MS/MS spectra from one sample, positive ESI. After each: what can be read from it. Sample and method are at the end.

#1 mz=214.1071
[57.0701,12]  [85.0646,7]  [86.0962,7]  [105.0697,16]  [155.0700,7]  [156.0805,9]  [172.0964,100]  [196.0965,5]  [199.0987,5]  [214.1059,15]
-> Composition C10H16NO4+; not identified further. Retention 5.2 min.
Peak formulas, by exact mass: 57.0701 C4H9+; 85.0646 C5H9O+; 86.0962 C5H12N+; 105.0697 C8H9+; 155.0700 C8H11O3+; 172.0964 C8H14NO3+; 196.0965 C10H14NO3+; 214.1059 C10H16NO4+ precursor

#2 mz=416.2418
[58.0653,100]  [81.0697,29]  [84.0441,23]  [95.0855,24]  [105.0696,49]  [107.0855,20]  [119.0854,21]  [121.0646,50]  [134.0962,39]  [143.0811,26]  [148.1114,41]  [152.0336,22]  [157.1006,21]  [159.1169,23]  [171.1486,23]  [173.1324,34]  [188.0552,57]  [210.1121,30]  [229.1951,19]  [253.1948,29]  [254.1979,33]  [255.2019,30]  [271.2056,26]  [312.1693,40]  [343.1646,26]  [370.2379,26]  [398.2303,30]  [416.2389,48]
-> Ion C24H34NO5+, likely [M+H]+ of C24H33NO5; structure open. Retention 5.1 min.
Peak formulas, by exact mass: 58.0653 C3H8N+; 81.0697 C6H9+; 84.0441 C4H6NO+; 95.0855 C7H11+; 105.0696 C8H9+; 107.0855 C8H11+; 119.0854 C9H11+; 121.0646 C8H9O+; 134.0962 C9H12N+; 148.1114 C10H14N+; 152.0336 C7H6NO3+; 157.1006 C12H13+; 159.1169 C12H15+; 173.1324 C13H17+; 188.0552 C7H10NO5+; 210.1121 C11H16NO3+; 229.1951 C17H25+; 253.1948 C19H25+; 271.2056 C19H27O+; 370.2379 C23H32NO3+; 416.2389 C24H34NO5+ precursor

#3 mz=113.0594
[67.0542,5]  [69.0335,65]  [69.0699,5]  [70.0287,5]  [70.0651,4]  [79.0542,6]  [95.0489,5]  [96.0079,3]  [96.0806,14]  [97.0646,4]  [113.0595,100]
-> Composition C6H9O2+; not identified further. Retention 5.1 min.
Peak formulas, by exact mass: 67.0542 C5H7+; 69.0335 C4H5O+; 69.0699 C5H9+; 95.0489 C6H7O+; 113.0595 C6H9O2+ precursor
Chance of each structure for C6H10O3 [M+H-H2O]+: (Hydroxyethyl)methacrylate, C=C(C)C(=O)OCCO: 39%; something else: 61%

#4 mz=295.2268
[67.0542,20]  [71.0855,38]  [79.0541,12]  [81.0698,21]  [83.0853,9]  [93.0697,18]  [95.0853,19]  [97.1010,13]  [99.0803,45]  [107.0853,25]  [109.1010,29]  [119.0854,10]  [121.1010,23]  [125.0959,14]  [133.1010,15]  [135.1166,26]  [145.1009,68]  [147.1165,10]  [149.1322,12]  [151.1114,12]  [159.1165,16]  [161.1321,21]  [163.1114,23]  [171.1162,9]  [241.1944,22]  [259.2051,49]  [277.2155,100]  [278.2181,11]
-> Composition C18H31O3+; not identified further. Retention 5.2 min.
Peak formulas, by exact mass: 67.0542 C5H7+; 71.0855 C5H11+; 79.0541 C6H7+; 81.0698 C6H9+; 83.0853 C6H11+; 93.0697 C7H9+; 95.0853 C7H11+; 97.1010 C7H13+; 99.0803 C6H11O+; 107.0853 C8H11+; 109.1010 C8H13+; 119.0854 C9H11+; 121.1010 C9H13+; 125.0959 C8H13O+; 133.1010 C10H13+; 135.1166 C10H15+; 145.1009 C11H13+; 147.1165 C11H15+; 149.1322 C11H17+; 151.1114 C10H15O+; 159.1165 C12H15+; 161.1321 C12H17+; 163.1114 C11H15O+; 241.1944 C18H25+; 259.2051 C18H27O+; 277.2155 C18H29O2+

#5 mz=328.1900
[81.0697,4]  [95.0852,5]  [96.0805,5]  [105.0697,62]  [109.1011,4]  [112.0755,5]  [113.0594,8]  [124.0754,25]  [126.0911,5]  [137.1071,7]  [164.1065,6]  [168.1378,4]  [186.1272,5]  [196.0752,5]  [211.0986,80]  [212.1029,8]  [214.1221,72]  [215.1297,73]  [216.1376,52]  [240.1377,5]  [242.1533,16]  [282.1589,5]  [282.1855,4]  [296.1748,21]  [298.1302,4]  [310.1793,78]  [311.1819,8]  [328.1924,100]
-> Unassigned. Retention 5.1 min.

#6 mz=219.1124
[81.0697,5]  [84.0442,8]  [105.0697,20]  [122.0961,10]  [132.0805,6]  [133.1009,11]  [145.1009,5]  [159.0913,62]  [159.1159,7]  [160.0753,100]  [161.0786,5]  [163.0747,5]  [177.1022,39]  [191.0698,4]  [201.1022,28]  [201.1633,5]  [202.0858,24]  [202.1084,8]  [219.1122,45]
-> Ion C12H15N2O2+, likely [M+H]+ of C12H14N2O2; structure open. Likely class: Indoles and derivatives. Retention 5.2 min.
Peak formulas, by exact mass: 81.0697 C6H9+; 84.0442 C4H6NO+; 105.0697 C8H9+; 122.0961 C8H12N+; 132.0805 C9H10N+; 133.1009 C10H13+; 145.1009 C11H13+; 159.0913 C10H11N2+; 160.0753 C10H10NO+; 163.0747 C10H11O2+; 177.1022 C10H13N2O+; 201.1022 C12H13N2O+; 202.0858 C12H12NO2+; 219.1122 C12H15N2O2+ precursor

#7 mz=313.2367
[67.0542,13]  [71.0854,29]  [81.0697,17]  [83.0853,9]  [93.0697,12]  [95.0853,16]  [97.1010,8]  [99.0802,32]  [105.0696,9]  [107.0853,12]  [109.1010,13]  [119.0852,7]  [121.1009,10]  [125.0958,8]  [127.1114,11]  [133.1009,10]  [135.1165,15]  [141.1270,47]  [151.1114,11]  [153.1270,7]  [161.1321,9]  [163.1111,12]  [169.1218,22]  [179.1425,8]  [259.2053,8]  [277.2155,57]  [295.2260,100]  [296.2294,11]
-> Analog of FA 18:2;O; mass difference +15.9949, +O. (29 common, 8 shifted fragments) Ion C18H33O4+, neutral C18H32O4. Suggests an extra oxygen (hydroxylated or oxidized form). The formula is firmer than the structure. Retention 5.2 min.
Peak formulas, by exact mass: 67.0542 C5H7+; 71.0854 C5H11+; 81.0697 C6H9+; 83.0853 C6H11+; 93.0697 C7H9+; 95.0853 C7H11+; 97.1010 C7H13+; 99.0802 C6H11O+; 105.0696 C8H9+; 107.0853 C8H11+; 109.1010 C8H13+; 119.0852 C9H11+; 121.1009 C9H13+; 125.0958 C8H13O+; 127.1114 C8H15O+; 133.1009 C10H13+; 135.1165 C10H15+; 151.1114 C10H15O+; 153.1270 C10H17O+; 161.1321 C12H17+; 163.1111 C11H15O+; 169.1218 C10H17O2+; 179.1425 C12H19O+; 259.2053 C18H27O+; 277.2155 C18H29O2+; 295.2260 C18H31O3+

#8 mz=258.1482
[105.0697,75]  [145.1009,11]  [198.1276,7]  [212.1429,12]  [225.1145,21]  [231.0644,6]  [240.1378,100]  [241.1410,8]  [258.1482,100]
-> Composition C16H20NO2+; not identified further. Retention 5.2 min.
Peak formulas, by exact mass: 105.0697 C8H9+; 145.1009 C11H13+; 198.1276 C14H16N+; 212.1429 C15H18N+; 225.1145 C15H15NO+•; 240.1378 C16H18NO+; 258.1482 C16H20NO2+ precursor

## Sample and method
Organism or sample type: Alternaria
Acquired on: Q Exactive
Material: fungal culture extract
Method: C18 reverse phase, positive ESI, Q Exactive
Time: 3 weeks
Extract: ethyl acetate
Study: Chemical and Genetic Fungal Diversity
Accession: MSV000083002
